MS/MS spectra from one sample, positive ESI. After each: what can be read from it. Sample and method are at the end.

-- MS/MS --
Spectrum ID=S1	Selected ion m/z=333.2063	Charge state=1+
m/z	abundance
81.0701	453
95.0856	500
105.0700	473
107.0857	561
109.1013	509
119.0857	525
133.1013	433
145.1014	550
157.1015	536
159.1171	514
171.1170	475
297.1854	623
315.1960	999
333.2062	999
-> The ion is C20H29O4+. Elutes at 9.0 min.
Peaks:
- 333.2062 C20H29O4+ precursor
- 315.1960 C20H27O3+
- 297.1854 C20H25O2+
- 171.1170 C13H15+
- 159.1171 C12H15+
- 157.1015 C12H13+
- 119.0857 C9H11+
- 109.1013 C8H13+
- 107.0857 C8H11+
- 105.0700 C8H9+
- 95.0856 C7H11+
- 81.0701 C6H9+

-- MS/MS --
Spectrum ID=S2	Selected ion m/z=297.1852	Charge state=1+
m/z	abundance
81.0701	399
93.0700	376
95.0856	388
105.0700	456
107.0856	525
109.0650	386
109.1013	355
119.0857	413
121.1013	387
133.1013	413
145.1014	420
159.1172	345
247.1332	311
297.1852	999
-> The ion is C20H25O2+. Elutes at 9.0 min.
Peaks:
- 297.1852 C20H25O2+ precursor
- 159.1172 C12H15+
- 119.0857 C9H11+
- 109.1013 C8H13+
- 109.0650 C7H9O+
- 107.0856 C8H11+
- 105.0700 C8H9+
- 95.0856 C7H11+
- 93.0700 C7H9+
- 81.0701 C6H9+

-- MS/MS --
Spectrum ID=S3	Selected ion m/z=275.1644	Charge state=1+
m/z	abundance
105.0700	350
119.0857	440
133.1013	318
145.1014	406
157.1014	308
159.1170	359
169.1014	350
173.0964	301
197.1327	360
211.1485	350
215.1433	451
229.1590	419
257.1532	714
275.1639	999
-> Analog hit: parthenolide | C=C1C(=O)OC2C1CCC(C)=CCCC1(C)OC21 | [M+H]+ | delta +26.0157 | +C2H2. Ion C17H23O3+, neutral C17H22O3. Suggests C2H2 more (two carbons and a double bond). The link is tentative. Elutes at 9.0 min.
Peaks:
- 275.1639 C17H23O3+ precursor
- 257.1532 C17H21O2+
- 229.1590 C16H21O+
- 215.1433 C15H19O+
- 211.1485 C16H19+
- 197.1327 C15H17+
- 173.0964 C12H13O+
- 169.1014 C13H13+
- 159.1170 C12H15+
- 157.1014 C12H13+
- 119.0857 C9H11+
- 105.0700 C8H9+

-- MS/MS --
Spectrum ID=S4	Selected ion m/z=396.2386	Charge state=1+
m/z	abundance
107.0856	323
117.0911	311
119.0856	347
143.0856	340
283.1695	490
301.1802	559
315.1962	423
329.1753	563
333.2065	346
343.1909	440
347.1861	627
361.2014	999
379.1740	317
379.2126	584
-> Ion C21H34NO6+, likely [M+NH4]+ of C21H30O6; structure open. Elutes at 9.0 min.
Peaks:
- 379.2126 C21H31O6+
- 361.2014 C21H29O5+
- 347.1861 C20H27O5+
- 343.1909 C21H27O4+
- 333.2065 C20H29O4+
- 329.1753 C20H25O4+
- 315.1962 C20H27O3+
- 301.1802 C19H25O3+
- 283.1695 C19H23O2+
- 143.0856 C11H11+
- 119.0856 C9H11+
- 117.0911 C6H13O2+
- 107.0856 C8H11+

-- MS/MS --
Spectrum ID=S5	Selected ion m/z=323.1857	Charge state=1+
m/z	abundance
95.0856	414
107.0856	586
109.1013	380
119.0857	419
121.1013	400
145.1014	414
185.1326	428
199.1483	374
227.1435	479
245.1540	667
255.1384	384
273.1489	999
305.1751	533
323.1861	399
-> Ion C18H27O5+, likely [M+H]+ of C18H26O5; structure open. Elutes at 8.9 min.
Peaks:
- 323.1861 C18H27O5+ precursor
- 305.1751 C18H25O4+
- 273.1489 C17H21O3+
- 255.1384 C17H19O2+
- 245.1540 C16H21O2+
- 227.1435 C16H19O+
- 199.1483 C15H19+
- 185.1326 C14H17+
- 119.0857 C9H11+
- 109.1013 C8H13+
- 107.0856 C8H11+
- 95.0856 C7H11+

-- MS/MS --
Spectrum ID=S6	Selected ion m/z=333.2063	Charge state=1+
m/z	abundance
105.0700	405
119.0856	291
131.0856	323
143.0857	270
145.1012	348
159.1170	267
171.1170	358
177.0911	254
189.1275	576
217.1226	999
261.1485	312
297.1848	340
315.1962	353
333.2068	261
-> Ion C20H29O4+, likely [M+H]+ of C20H28O4; structure open. Elutes at 8.9 min.
Peaks:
- 333.2068 C20H29O4+ precursor
- 315.1962 C20H27O3+
- 297.1848 C20H25O2+
- 261.1485 C16H21O3+
- 217.1226 C14H17O2+
- 189.1275 C13H17O+
- 177.0911 C11H13O2+
- 171.1170 C13H15+
- 159.1170 C12H15+
- 143.0857 C11H11+
- 131.0856 C10H11+
- 119.0856 C9H11+
- 105.0700 C8H9+

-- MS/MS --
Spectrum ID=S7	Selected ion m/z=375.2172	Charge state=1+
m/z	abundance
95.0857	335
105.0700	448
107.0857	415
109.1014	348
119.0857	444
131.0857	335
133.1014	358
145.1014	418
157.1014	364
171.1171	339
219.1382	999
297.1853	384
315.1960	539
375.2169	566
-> The ion is C22H31O5+. Elutes at 9.0 min.
Peaks:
- 375.2169 C22H31O5+ precursor
- 315.1960 C20H27O3+
- 297.1853 C20H25O2+
- 219.1382 C14H19O2+
- 171.1171 C13H15+
- 157.1014 C12H13+
- 131.0857 C10H11+
- 119.0857 C9H11+
- 109.1014 C8H13+
- 107.0857 C8H11+
- 105.0700 C8H9+
- 95.0857 C7H11+

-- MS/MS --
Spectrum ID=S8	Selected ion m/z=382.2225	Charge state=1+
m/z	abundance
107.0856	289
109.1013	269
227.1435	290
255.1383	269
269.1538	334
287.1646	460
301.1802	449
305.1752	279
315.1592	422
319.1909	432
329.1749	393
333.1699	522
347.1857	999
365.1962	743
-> Ion C20H32NO6+, likely [M+NH4]+ of C20H28O6; structure open. Elutes at 9.0 min.
Peaks:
- 365.1962 C20H29O6+
- 347.1857 C20H27O5+
- 333.1699 C19H25O5+
- 329.1749 C20H25O4+
- 319.1909 C19H27O4+
- 315.1592 C19H23O4+
- 305.1752 C18H25O4+
- 301.1802 C19H25O3+
- 287.1646 C18H23O3+
- 269.1538 C18H21O2+
- 255.1383 C17H19O2+
- 109.1013 C8H13+
- 107.0856 C8H11+

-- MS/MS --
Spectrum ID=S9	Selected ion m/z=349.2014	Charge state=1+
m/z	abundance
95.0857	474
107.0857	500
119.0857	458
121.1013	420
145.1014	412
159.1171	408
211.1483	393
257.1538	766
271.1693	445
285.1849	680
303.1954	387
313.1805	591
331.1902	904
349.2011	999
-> The ion is C20H29O5+. Elutes at 9.0 min.
Peaks:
- 349.2011 C20H29O5+ precursor
- 331.1902 C20H27O4+
- 313.1805 C20H25O3+
- 303.1954 C19H27O3+
- 285.1849 C19H25O2+
- 271.1693 C18H23O2+
- 257.1538 C17H21O2+
- 211.1483 C16H19+
- 159.1171 C12H15+
- 119.0857 C9H11+
- 107.0857 C8H11+
- 95.0857 C7H11+

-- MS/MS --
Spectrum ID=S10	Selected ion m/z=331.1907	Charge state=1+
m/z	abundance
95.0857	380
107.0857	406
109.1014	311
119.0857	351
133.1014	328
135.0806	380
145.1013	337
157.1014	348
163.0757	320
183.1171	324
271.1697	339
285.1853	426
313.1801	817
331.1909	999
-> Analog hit: 3,8,12,16-tetramethyl-7,18-dioxatricyclo[13.3.0.06,8]octadeca-2,11,15-trien-17-one | CC1=CCCC2(C)OC2CCC(C)=CC2OC(=O)C(C)=C2CC1 | [M+H]+ | delta +13.9793 | +O -H2. That gives C20H26O4 ([M+H]+). The formula is firmer than the structure. Co-elutes with S9, which gives this ion as a fragment: possibly formed in the source. Elutes at 9.0 min.
Peaks:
- 331.1909 C20H27O4+ precursor
- 313.1801 C20H25O3+
- 285.1853 C19H25O2+
- 271.1697 C18H23O2+
- 183.1171 C14H15+
- 163.0757 C10H11O2+
- 157.1014 C12H13+
- 135.0806 C9H11O+
- 119.0857 C9H11+
- 109.1014 C8H13+
- 107.0857 C8H11+
- 95.0857 C7H11+

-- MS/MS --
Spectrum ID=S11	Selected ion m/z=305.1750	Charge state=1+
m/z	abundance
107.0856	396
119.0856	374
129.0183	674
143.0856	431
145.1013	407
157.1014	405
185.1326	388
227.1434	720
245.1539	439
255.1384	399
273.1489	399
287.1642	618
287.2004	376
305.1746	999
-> The ion is C18H25O4+. Elutes at 9.0 min.
Peaks:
- 305.1746 C18H25O4+ precursor
- 287.1642 C18H23O3+
- 273.1489 C17H21O3+
- 255.1384 C17H19O2+
- 245.1539 C16H21O2+
- 227.1434 C16H19O+
- 185.1326 C14H17+
- 157.1014 C12H13+
- 143.0856 C11H11+
- 129.0183 C5H5O4+
- 119.0856 C9H11+
- 107.0856 C8H11+

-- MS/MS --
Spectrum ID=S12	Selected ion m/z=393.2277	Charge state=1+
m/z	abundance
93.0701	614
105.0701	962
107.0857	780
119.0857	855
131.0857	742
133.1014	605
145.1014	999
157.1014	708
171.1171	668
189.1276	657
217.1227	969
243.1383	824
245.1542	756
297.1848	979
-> Ion C22H33O6+, likely [M+H]+ of C22H32O6; structure open. Elutes at 9.0 min.
Peaks:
- 297.1848 C20H25O2+
- 245.1542 C16H21O2+
- 243.1383 C16H19O2+
- 217.1227 C14H17O2+
- 189.1276 C13H17O+
- 171.1171 C13H15+
- 157.1014 C12H13+
- 131.0857 C10H11+
- 119.0857 C9H11+
- 107.0857 C8H11+
- 105.0701 C8H9+
- 93.0701 C7H9+

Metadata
Source given for the study: environmental samples
Mass spectrometer: Q Exactive
Study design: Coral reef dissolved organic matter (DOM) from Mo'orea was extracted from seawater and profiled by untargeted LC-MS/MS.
Material: seawater DOM (PPL extract)
Setting: coral reef, Mo'orea
Method: Q Exactive LC-MS/MS, PPL extract
Title: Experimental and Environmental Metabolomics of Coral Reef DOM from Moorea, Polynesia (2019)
